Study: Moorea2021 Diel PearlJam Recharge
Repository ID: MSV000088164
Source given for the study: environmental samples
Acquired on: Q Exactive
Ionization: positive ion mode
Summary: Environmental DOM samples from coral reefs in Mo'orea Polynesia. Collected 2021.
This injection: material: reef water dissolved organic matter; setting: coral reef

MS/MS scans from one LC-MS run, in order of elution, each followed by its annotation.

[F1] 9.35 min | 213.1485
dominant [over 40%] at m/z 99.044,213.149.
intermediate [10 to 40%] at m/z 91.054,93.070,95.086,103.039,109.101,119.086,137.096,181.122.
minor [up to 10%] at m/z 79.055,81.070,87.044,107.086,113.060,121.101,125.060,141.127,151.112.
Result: Fragments: 119.086 C9H11+, 103.039 C4H7O3+, 99.044 C5H7O2+. Composition C12H21O3+; not identified further.

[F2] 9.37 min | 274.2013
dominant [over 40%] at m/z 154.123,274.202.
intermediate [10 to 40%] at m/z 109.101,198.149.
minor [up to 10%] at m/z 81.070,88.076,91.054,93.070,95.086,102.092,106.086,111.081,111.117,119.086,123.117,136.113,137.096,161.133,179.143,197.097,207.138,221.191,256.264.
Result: Main product ions: 198.149 C11H20NO2+, 154.123 C9H16NO+, 109.101 C8H13+. Composition C14H28NO4+; not identified further.

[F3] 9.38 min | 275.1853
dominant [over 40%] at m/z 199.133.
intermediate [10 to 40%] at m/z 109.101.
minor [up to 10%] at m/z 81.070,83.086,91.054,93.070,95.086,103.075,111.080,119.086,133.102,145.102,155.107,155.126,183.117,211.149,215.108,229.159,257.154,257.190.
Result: Main product ions: 199.133 C11H19O3+, 109.101 C8H13+, 103.075 C5H11O2+, 95.086 C7H11+. C14H27O5+; most likely C14H26O5 as [M+H]+. No structure assigned.

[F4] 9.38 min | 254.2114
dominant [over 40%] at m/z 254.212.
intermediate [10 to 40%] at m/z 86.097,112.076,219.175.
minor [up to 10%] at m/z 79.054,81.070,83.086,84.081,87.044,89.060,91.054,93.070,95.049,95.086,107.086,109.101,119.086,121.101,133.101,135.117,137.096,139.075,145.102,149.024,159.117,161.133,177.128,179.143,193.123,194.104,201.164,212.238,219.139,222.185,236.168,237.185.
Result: Assigned ions: 219.175 C15H23O+, 95.086 C7H11+. Composition C15H28NO2+; not identified further.

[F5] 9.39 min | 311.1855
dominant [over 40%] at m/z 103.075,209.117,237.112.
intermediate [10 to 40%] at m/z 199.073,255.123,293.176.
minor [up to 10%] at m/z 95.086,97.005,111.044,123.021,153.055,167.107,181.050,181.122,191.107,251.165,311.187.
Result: Assigned ions: 237.112 C13H17O4+, 209.117 C12H17O3+, 103.075 C5H11O2+. Best ion formula, uncertain: C17H27O5+.
